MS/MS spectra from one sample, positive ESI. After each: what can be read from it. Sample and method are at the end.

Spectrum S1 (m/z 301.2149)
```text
mz=95.085 int=2 = C7H11+
mz=135.080 int=2 = C9H11O+ (loss of C11H18O)
mz=140.143 int=11
mz=141.146 int=2
mz=149.059 int=6 = C9H9O2+ (loss of C11H20)
mz=188.083 int=2
mz=189.090 int=5 = C12H13O2+ (loss of C8H16)
mz=217.122 int=24 = C14H17O2+ (loss of C6H12)
mz=231.137 int=2 = C15H19O2+ (loss of C5H10)
mz=245.152 int=2 = C16H21O2+ (loss of C4H8)
mz=263.733 int=2
mz=264.234 int=3
mz=283.205 int=3 = C20H27O+ (loss of H2O)
mz=301.215 int=100 = C20H29O2+ precursor
```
Likely formula C20H28O2 ([M+H]+, ion C20H29O2+). Observed at 976 s.

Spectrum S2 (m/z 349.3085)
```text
mz=95.085 int=6 = C7H11+
mz=97.064 int=6 = C6H9O+
mz=97.101 int=5 = C7H13+
mz=109.101 int=20 = C8H13+
mz=111.116 int=9 = C8H15+
mz=123.080 int=5 = C8H11O+
mz=123.116 int=14 = C9H15+
mz=125.096 int=7 = C8H13O+
mz=137.132 int=9 = C10H17+
mz=149.132 int=9 = C11H17+
mz=151.148 int=11 = C11H19+ (loss of C12H22O2)
mz=191.179 int=5 = C14H23+ (loss of C9H18O2)
mz=331.299 int=6 = C23H39O+ (loss of H2O)
mz=349.307 int=100 = C23H41O2+ precursor
```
The ion is C23H41O2+. Observed at 1001 s.

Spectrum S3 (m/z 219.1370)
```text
mz=107.049 int=3 = C7H7O+ (loss of C7H12O)
mz=131.085 int=4 = C10H11+ (loss of C4H8O2)
mz=135.080 int=17 = C9H11O+ (loss of C5H8O)
mz=135.117 int=3 = C10H15+ (loss of C4H4O2)
mz=145.064 int=3 = C10H9O+ (loss of C4H10O)
mz=149.059 int=12 = C9H9O2+ (loss of C5H10)
mz=149.096 int=5 = C10H13O+ (loss of C4H6O)
mz=163.075 int=3 = C10H11O2+ (loss of C4H8)
mz=163.148 int=3 = C12H19+ (loss of C2O2)
mz=173.096 int=8 = C12H13O+ (loss of C2H6O)
mz=175.111 int=5 = C12H15O+ (loss of C2H4O)
mz=191.106 int=5 = C12H15O2+ (loss of C2H4)
mz=201.127 int=12 = C14H17O+ (loss of H2O)
mz=219.137 int=100 = C14H19O2+ precursor
```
The ion is C14H19O2+. Observed at 1013 s.

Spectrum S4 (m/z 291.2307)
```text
mz=95.085 int=9 = C7H11+ (loss of C12H20O2)
mz=109.101 int=17 = C8H13+ (loss of C11H18O2)
mz=121.101 int=8 = C9H13+ (loss of C10H18O2)
mz=123.116 int=11 = C9H15+ (loss of C10H16O2)
mz=147.116 int=9 = C11H15+ (loss of C8H16O2)
mz=149.059 int=8 = C9H9O2+ (loss of C10H22)
mz=179.106 int=8 = C11H15O2+ (loss of C8H16)
mz=245.226 int=10 = C18H29+ (loss of CH2O2)
mz=249.184 int=8 = C16H25O2+ (loss of C3H6)
mz=255.210 int=8 = C19H27+ (loss of 2 H2O)
mz=273.184 int=8
mz=273.221 int=34 = C19H29O+ (loss of H2O)
mz=273.257 int=9
mz=291.231 int=100 = C19H31O2+ precursor
```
The ion is C19H31O2+. Observed at 1019 s.

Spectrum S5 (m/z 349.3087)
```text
mz=95.085 int=18 = C7H11+
mz=97.064 int=15 = C6H9O+
mz=97.101 int=10 = C7H13+
mz=109.101 int=39 = C8H13+
mz=111.116 int=15 = C8H15+
mz=121.101 int=8 = C9H13+
mz=123.080 int=12 = C8H11O+
mz=123.116 int=28 = C9H15+
mz=125.096 int=10 = C8H13O+
mz=137.132 int=18 = C10H17+
mz=149.132 int=13 = C11H17+
mz=151.148 int=20 = C11H19+ (loss of C12H22O2)
mz=165.163 int=9 = C12H21+ (loss of C11H20O2)
mz=349.308 int=100 = C23H41O2+ precursor
```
The ion is C23H41O2+. Observed at 1060 s.

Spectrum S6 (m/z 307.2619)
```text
mz=95.085 int=6 = C7H11+
mz=97.101 int=4 = C7H13+
mz=109.101 int=8 = C8H13+ (loss of C12H22O2)
mz=121.101 int=4 = C9H13+ (loss of C11H22O2)
mz=123.116 int=7 = C9H15+ (loss of C11H20O2)
mz=135.117 int=4 = C10H15+ (loss of C10H20O2)
mz=137.132 int=5 = C10H17+ (loss of C10H18O2)
mz=163.148 int=4 = C12H19+ (loss of C8H16O2)
mz=237.184 int=4 = C15H25O2+ (loss of C5H10)
mz=249.221 int=5 = C17H29O+ (loss of C3H6O)
mz=251.046 int=10
mz=271.241 int=4 = C20H31+ (loss of 2 H2O)
mz=289.252 int=15 = C20H33O+ (loss of H2O)
mz=307.262 int=100 = C20H35O2+ precursor
```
The ion is C20H35O2+. Observed at 1069 s.

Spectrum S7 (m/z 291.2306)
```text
mz=95.085 int=5 = C7H11+ (loss of C12H20O2)
mz=109.101 int=8 = C8H13+ (loss of C11H18O2)
mz=121.101 int=4 = C9H13+ (loss of C10H18O2)
mz=123.117 int=5 = C9H15+ (loss of C10H16O2)
mz=137.132 int=3 = C10H17+ (loss of C9H14O2)
mz=147.117 int=7 = C11H15+ (loss of C8H16O2)
mz=149.132 int=4 = C11H17+ (loss of C8H14O2)
mz=179.107 int=3 = C11H15O2+ (loss of C8H16)
mz=195.137 int=4 = C12H19O2+ (loss of C7H12)
mz=245.226 int=10 = C18H29+ (loss of CH2O2)
mz=255.210 int=9 = C19H27+ (loss of 2 H2O)
mz=273.221 int=39 = C19H29O+ (loss of H2O)
mz=273.257 int=4
mz=291.231 int=100 = C19H31O2+ precursor
```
Likely formula C19H30O2 ([M+H]+, ion C19H31O2+). Observed at 1106 s.

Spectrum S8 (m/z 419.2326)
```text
mz=123.080 int=4 = C8H11O+
mz=251.046 int=35 = C12H12O4P+ (loss of C12H24)
mz=307.108 int=100 = C16H20O4P+ (loss of C8H16)
mz=345.124 int=4
mz=363.171 int=90 = C20H28O4P+ (loss of C4H8)
mz=401.186 int=3
```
Likely formula C24H35O4P ([M+H]+, ion C24H36O4P+). Observed at 1177 s.

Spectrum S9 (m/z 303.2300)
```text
mz=135.080 int=1 = C9H11O+ (loss of C11H20O)
mz=149.059 int=4 = C9H9O2+ (loss of C11H22)
mz=149.096 int=1
mz=173.095 int=2 = C12H13O+ (loss of C8H18O)
mz=175.111 int=1
mz=177.091 int=2 = C11H13O2+ (loss of C9H18)
mz=191.106 int=1 = C12H15O2+ (loss of C8H16)
mz=201.127 int=19 = C14H17O+ (loss of C6H14O)
mz=219.138 int=2 = C14H19O2+ (loss of C6H12)
mz=229.158 int=1
mz=233.153 int=1
mz=285.220 int=2 = C20H29O+ (loss of H2O)
mz=303.231 int=100 = C20H31O2+ precursor
```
The ion is C20H31O2+. Observed at 1219 s.

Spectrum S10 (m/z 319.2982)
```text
mz=95.085 int=11 = C7H11+
mz=97.101 int=3 = C7H13+
mz=109.101 int=12 = C8H13+
mz=121.101 int=5 = C9H13+ (loss of C13H26O)
mz=123.116 int=9 = C9H15+ (loss of C13H24O)
mz=135.116 int=4 = C10H15+ (loss of C12H24O)
mz=137.132 int=6 = C10H17+ (loss of C12H22O)
mz=149.059 int=2
mz=149.132 int=3 = C11H17+ (loss of C11H22O)
mz=151.148 int=4 = C11H19+ (loss of C11H20O)
mz=161.132 int=2 = C12H17+ (loss of C10H22O)
mz=165.163 int=3 = C12H21+ (loss of C10H18O)
mz=301.288 int=13 = C22H37+ (loss of H2O)
mz=319.298 int=100 = C22H39O+ precursor
```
The ion is C22H39O+. Observed at 1275 s.

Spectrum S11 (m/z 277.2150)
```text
mz=111.117 int=5 = C8H15+ (loss of C10H14O2)
mz=135.080 int=15 = C9H11O+ (loss of C9H18O)
mz=137.132 int=4 = C10H17+ (loss of C8H12O2)
mz=147.080 int=6 = C10H11O+ (loss of C8H18O)
mz=149.096 int=5 = C10H13O+ (loss of C8H16O)
mz=151.075 int=22 = C9H11O2+ (loss of C9H18)
mz=161.096 int=5 = C11H13O+ (loss of C7H16O)
mz=165.091 int=21 = C10H13O2+ (loss of C8H16)
mz=175.111 int=16 = C12H15O+ (loss of C6H14O)
mz=177.127 int=4 = C12H17O+ (loss of C6H12O)
mz=189.127 int=3 = C13H17O+ (loss of C5H12O)
mz=203.143 int=11 = C14H19O+ (loss of C4H10O)
mz=259.205 int=3 = C18H27O+ (loss of H2O)
mz=277.216 int=100 = C18H29O2+ precursor
```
Likely formula C18H28O2 ([M+H]+, ion C18H29O2+). Observed at 1289 s.

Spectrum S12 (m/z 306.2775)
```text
mz=93.069 int=12 = C7H9+
mz=95.085 int=50 = C7H11+
mz=109.101 int=39 = C8H13+ (loss of C12H23NO)
mz=123.116 int=19 = C9H15+ (loss of C11H21NO)
mz=124.112 int=15 = C8H14N+ (loss of C12H22O)
mz=127.111 int=32 = C8H15O+ (loss of C12H21N)
mz=138.127 int=39 = C9H16N+ (loss of C11H20O)
mz=141.127 int=25 = C9H17O+ (loss of C11H19N)
mz=152.143 int=52 = C10H18N+ (loss of C10H18O)
mz=155.143 int=25 = C10H19O+ (loss of C10H17N)
mz=166.158 int=20 = C11H20N+ (loss of C9H16O)
mz=180.174 int=44 = C12H22N+ (loss of C8H14O)
mz=278.283 int=42 = C19H36N+ (loss of CO)
mz=306.278 int=100 = C20H36NO+ precursor
```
The ion is C20H36NO+. Observed at 1303 s.

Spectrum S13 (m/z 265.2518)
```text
mz=95.085 int=4 = C7H11+ (loss of C11H22O)
mz=97.101 int=3 = C7H13+ (loss of C11H20O)
mz=109.101 int=4 = C8H13+ (loss of C10H20O)
mz=111.116 int=3 = C8H15+ (loss of C10H18O)
mz=121.101 int=2 = C9H13+ (loss of C9H20O)
mz=123.116 int=4 = C9H15+ (loss of C9H18O)
mz=135.116 int=3 = C10H15+ (loss of C8H18O)
mz=137.132 int=2 = C10H17+ (loss of C8H16O)
mz=151.148 int=2 = C11H19+ (loss of C7H14O)
mz=153.127 int=3 = C10H17O+ (loss of C8H16)
mz=163.148 int=3 = C12H19+ (loss of C6H14O)
mz=167.143 int=2 = C11H19O+ (loss of C7H14)
mz=247.241 int=10 = C18H31+ (loss of H2O)
mz=265.252 int=100 = C18H33O+ precursor
```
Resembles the [M+H-H2O]+ spectrum of Lactobacillic acid (CCCCCCC1CC1CCCCCCCCCC(=O)O, m/z 279.2682); the precursor differs by -CH2. Ion formula C18H33O+. The scaffold is a hypothesis. Observed at 1312 s.

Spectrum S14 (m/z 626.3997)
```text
mz=135.080 int=19 = C9H11O+
mz=173.096 int=11 = C12H13O+
mz=191.106 int=2
mz=235.132 int=3
mz=253.142 int=6 = C14H21O4+
mz=285.147 int=41 = C18H21O3+
mz=308.274 int=6
mz=309.205 int=15 = C18H29O4+
mz=341.210 int=100 = C22H29O3+
mz=417.205 int=3
mz=460.411 int=2
mz=502.408 int=3
mz=614.534 int=3
mz=615.534 int=3
```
Likely formula C37H52O7 ([M+NH4]+, ion C37H56NO7+). Observed at 1323 s.

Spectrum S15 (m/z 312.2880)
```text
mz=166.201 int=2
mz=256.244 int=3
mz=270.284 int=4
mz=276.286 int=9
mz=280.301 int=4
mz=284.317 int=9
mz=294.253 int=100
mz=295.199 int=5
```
The ion is C19H38NO2+. Observed at 1331 s.

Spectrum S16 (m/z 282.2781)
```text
mz=95.085 int=8 = C7H11+ (loss of C11H25NO)
mz=97.101 int=12 = C7H13+ (loss of C11H23NO)
mz=109.101 int=7 = C8H13+ (loss of C10H23NO)
mz=111.116 int=9 = C8H15+ (loss of C10H21NO)
mz=114.091 int=9 = C6H12NO+ (loss of C12H24)
mz=121.101 int=6 = C9H13+ (loss of C9H23NO)
mz=128.107 int=8 = C7H14NO+ (loss of C11H22)
mz=135.117 int=10 = C10H15+ (loss of C8H21NO)
mz=142.122 int=6 = C8H16NO+ (loss of C10H20)
mz=149.132 int=10 = C11H17+ (loss of C7H19NO)
mz=163.148 int=7
mz=247.241 int=32 = C18H31+ (loss of H2O + NH3)
mz=265.252 int=29 = C18H33O+ (loss of NH3)
mz=282.278 int=100 = C18H36NO+ precursor
```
The ion is C18H36NO+. Observed at 1411 s.

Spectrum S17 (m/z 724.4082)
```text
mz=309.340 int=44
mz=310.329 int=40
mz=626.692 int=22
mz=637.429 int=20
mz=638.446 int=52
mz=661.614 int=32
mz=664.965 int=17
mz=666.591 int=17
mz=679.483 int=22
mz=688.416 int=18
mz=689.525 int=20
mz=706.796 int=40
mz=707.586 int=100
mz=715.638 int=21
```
Unassigned. Observed at 1418 s.

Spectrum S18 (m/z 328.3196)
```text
mz=97.100 int=4 = C7H13+
mz=109.100 int=3
mz=111.116 int=2
mz=226.216 int=2
mz=254.283 int=3 = C17H36N+ (loss of C3H6O2)
mz=256.263 int=2
mz=267.267 int=29 = C18H35O+ (loss of C2H7NO)
mz=268.299 int=24 = C18H38N+ (loss of C2H4O2)
mz=282.315 int=10 = C19H40N+ (loss of CH2O2)
mz=286.309 int=8 = C18H40NO+ (loss of C2H2O)
mz=298.309 int=4 = C19H40NO+ (loss of CH2O)
mz=300.315 int=3
mz=310.309 int=74 = C20H40NO+ (loss of H2O)
mz=328.320 int=100 = C20H42NO2+ precursor
```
Likely formula C20H41NO2 ([M+H]+, ion C20H42NO2+). Observed at 1540 s.
Ranked candidates for C20H41NO2 [M+H]+: NAE 18:0, CCCCCCCCCCCCCCCCCC(=O)NCCO 0.27; none of these 0.73

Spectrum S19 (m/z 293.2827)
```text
mz=95.085 int=6 = C7H11+ (loss of C13H26O)
mz=97.064 int=4 = C6H9O+ (loss of C14H28)
mz=97.101 int=6 = C7H13+ (loss of C13H24O)
mz=109.101 int=11 = C8H13+ (loss of C12H24O)
mz=111.116 int=5 = C8H15+ (loss of C12H22O)
mz=121.101 int=5 = C9H13+ (loss of C11H24O)
mz=123.116 int=12 = C9H15+ (loss of C11H22O)
mz=125.096 int=7 = C8H13O+ (loss of C12H24)
mz=137.132 int=7 = C10H17+ (loss of C10H20O)
mz=149.132 int=7 = C11H17+ (loss of C9H20O)
mz=167.143 int=13 = C11H19O+ (loss of C9H18)
mz=191.179 int=8 = C14H23+ (loss of C6H14O)
mz=275.273 int=9 = C20H35+ (loss of H2O)
mz=293.282 int=100 = C20H37O+ precursor
```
The ion is C20H37O+. Observed at 1598 s.

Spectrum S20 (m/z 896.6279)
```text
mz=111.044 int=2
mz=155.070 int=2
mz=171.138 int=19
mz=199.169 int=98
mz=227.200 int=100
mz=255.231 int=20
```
Unassigned. Observed at 1743 s.

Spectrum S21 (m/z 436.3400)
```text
mz=95.085 int=14 = C7H11+
mz=111.116 int=12 = C8H15+
mz=121.100 int=10 = C9H13+
mz=123.116 int=19 = C9H15+
mz=137.131 int=20 = C10H17+
mz=138.134 int=9
mz=140.143 int=32
mz=149.023 int=100 = C8H5O3+
mz=151.147 int=16 = C11H19+
mz=167.035 int=12
mz=170.957 int=9
mz=359.980 int=9
mz=403.340 int=9
mz=418.369 int=29
```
The ion is C26H46NO4+. Observed at 1838 s.

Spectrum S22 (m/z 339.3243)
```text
mz=95.085 int=100 = C7H11+
mz=97.101 int=61 = C7H13+
mz=109.101 int=76 = C8H13+
mz=111.116 int=40 = C8H15+
mz=121.101 int=47 = C9H13+
mz=123.117 int=52 = C9H15+
mz=135.116 int=51 = C10H15+
mz=137.132 int=31 = C10H17+
mz=149.132 int=31 = C11H17+ (loss of C11H26O2)
mz=163.148 int=21 = C12H19+ (loss of C10H24O2)
mz=256.263 int=25
mz=257.266 int=17
mz=303.304 int=38 = C22H39+ (loss of 2 H2O)
mz=321.314 int=47 = C22H41O+ (loss of H2O)
```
Likely formula C22H42O2 ([M+H]+, ion C22H43O2+). Observed at 1991 s.

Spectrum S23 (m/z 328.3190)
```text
mz=97.101 int=2
mz=270.315 int=3
mz=280.299 int=6 = C19H38N+ (loss of CH4O2)
mz=284.331 int=4 = C19H42N+ (loss of CO2)
mz=285.298 int=5
mz=298.310 int=77 = C19H40NO+ (loss of CH2O)
mz=310.310 int=3 = C20H40NO+ (loss of H2O)
mz=311.294 int=4 = C20H39O2+ (loss of NH3)
mz=328.320 int=100 = C20H42NO2+ precursor
```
Likely formula C20H41NO2 ([M+H]+, ion C20H42NO2+). Observed at 2011 s.
Ranked candidates for C20H41NO2 [M+H]+: NAE 18:0, CCCCCCCCCCCCCCCCCC(=O)NCCO 0.42; N,N-Dimethylsphingosine, CCCCCCCCCCCCCC=CC(O)C(CO)N(C)C 0.03; none of these 0.55

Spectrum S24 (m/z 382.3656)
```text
mz=116.070 int=4
mz=282.315 int=10 = C19H40N+ (loss of C5H8O2)
mz=312.325 int=3
mz=322.346 int=2
mz=323.330 int=23 = C22H43O+ (loss of C2H5NO)
mz=336.361 int=2
mz=340.356 int=3
mz=354.372 int=100 = C23H48NO+ (loss of CO)
mz=364.330 int=5
mz=382.367 int=52 = C24H48NO2+ precursor
```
Likely formula C24H47NO2 ([M+H]+, ion C24H48NO2+). Observed at 2036 s.

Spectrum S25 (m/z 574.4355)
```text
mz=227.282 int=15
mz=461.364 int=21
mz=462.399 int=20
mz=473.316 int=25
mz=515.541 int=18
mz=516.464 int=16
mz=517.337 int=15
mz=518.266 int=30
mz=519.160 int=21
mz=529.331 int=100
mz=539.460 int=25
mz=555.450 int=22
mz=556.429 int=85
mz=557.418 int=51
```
Unassigned. Observed at 2113 s.

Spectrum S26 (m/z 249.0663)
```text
mz=105.044 int=1
mz=153.070 int=2 = C12H9+ (loss of CH5O3P)
mz=155.025 int=14
mz=171.080 int=1
mz=173.036 int=38 = C7H10O3P+ (loss of C6H4)
mz=231.057 int=2
mz=249.067 int=100 = C13H14O3P+ precursor
```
Likely formula C13H13O3P ([M+H]+, ion C13H14O3P+). Observed at 2170 s.
Ranked candidates for C13H13O3P [M+H]+: [methyl(phenoxy)phosphoryl]oxybenzene, CP(=O)(Oc1ccccc1)Oc1ccccc1 0.43; none of these 0.57

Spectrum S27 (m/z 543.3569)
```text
mz=281.129 int=2
mz=375.171 int=6 = C21H28O4P+ (loss of C12H24)
mz=431.233 int=91 = C25H36O4P+ (loss of C8H16)
mz=469.286 int=4
mz=487.296 int=100 = C29H44O4P+ (loss of C4H8)
mz=543.358 int=35 = C33H52O4P+ precursor
```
Likely formula C33H51O4P ([M+H]+, ion C33H52O4P+). Observed at 2321 s.
Ranked candidates for C33H51O4P [M+H]+: CCC(C)OP1(=O)Oc2c(cc(C(C)(C)C)cc2C(C)(C)C)Cc2cc(C(C)(C)C)cc(C(C)(C)C)c2O1 0.14; none of these 0.86

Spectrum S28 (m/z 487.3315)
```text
mz=263.082 int=3
mz=319.145 int=26 = C18H24O3P+ (loss of C12H24)
mz=375.207 int=100 = C22H32O3P+ (loss of C8H16)
mz=431.270 int=14 = C26H40O3P+ (loss of C4H8)
```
Likely formula C30H47O3P ([M+H]+, ion C30H48O3P+). Class: Benzene and substituted derivatives. Observed at 2326 s.
Ranked candidates for C30H47O3P [M+H]+: CCP(=O)(Oc1ccc(C(C)(C)C)cc1C(C)(C)C)Oc1ccc(C(C)(C)C)cc1C(C)(C)C (in silico) 0.08; bis(2,4-ditert-butyl-6-methylphenyl) hydrogen phosphite, Cc1cc(C(C)(C)C)cc(C(C)(C)C)c1OP(O)Oc1c(C)cc(C(C)(C)C)cc1C(C)(C)C 0.06; bis(2,4-ditert-butylphenyl) ethyl phosphite, CCOP(Oc1ccc(C(C)(C)C)cc1C(C)(C)C)Oc1ccc(C(C)(C)C)cc1C(C)(C)C 0.04; bis(2,6-ditert-butyl-4-methylphenyl) hydrogen phosphite, Cc1cc(C(C)(C)C)c(OP(O)Oc2c(C(C)(C)C)cc(C)cc2C(C)(C)C)c(C(C)(C)C)c1 0.04; none of these 0.78

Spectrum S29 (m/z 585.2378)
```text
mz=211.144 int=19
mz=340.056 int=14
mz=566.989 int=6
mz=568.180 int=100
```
Not annotated. Observed at 2421 s.

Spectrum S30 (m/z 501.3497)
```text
mz=109.101 int=2
mz=123.117 int=3
mz=277.098 int=4
mz=333.160 int=32 = C19H26O3P+ (loss of C12H24)
mz=356.388 int=3
mz=389.223 int=100 = C23H34O3P+ (loss of C8H16)
mz=445.285 int=17 = C27H42O3P+ (loss of C4H8)
mz=501.347 int=2 = C31H50O3P+ precursor
```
Likely formula C31H49O3P ([M+H]+, ion C31H50O3P+). Observed at 2730 s.

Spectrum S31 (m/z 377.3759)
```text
mz=95.085 int=10 = C7H11+
mz=97.064 int=8 = C6H9O+
mz=97.101 int=11 = C7H13+
mz=109.101 int=19 = C8H13+
mz=111.116 int=11 = C8H15+
mz=121.101 int=8 = C9H13+
mz=123.116 int=24 = C9H15+
mz=125.096 int=9 = C8H13O+
mz=137.132 int=10 = C10H17+
mz=149.132 int=10 = C11H17+
mz=167.143 int=15 = C11H19O+
mz=191.179 int=12 = C14H23+ (loss of C12H26O)
mz=359.368 int=8
mz=377.378 int=100 = C26H49O+ precursor
```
Tentative composition C26H49O+. Observed at 2807 s.

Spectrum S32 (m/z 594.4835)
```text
mz=104.106 int=100 = C5H14NO+
mz=124.999 int=12 = C2H6O4P+
mz=184.073 int=46 = C5H15NO4P+
mz=594.484 int=9 = C32H69NO6P+ precursor
```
The ion is C32H69NO6P+. Observed at 2947 s.

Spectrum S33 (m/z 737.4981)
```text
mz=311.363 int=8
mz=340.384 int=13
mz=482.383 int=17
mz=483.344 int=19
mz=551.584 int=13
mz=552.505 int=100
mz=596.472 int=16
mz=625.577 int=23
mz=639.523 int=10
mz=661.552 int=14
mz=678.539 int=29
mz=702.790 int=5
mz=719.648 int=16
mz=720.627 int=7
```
No confident match or formula. Observed at 2964 s.

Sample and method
Species: Homo sapiens
Mass spectrometer: LTQ Orbitrap Velos
Preparation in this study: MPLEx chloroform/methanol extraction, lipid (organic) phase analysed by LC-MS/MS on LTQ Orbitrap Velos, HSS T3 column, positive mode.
Run details: extract: MPLEx chloroform phase (lipids); material: primary human microvascular endothelial cells; time: 36 h; method: lipidomics, positive mode, HSS T3 column, LTQ Orbitrap Velos; treatment: mock infection
Data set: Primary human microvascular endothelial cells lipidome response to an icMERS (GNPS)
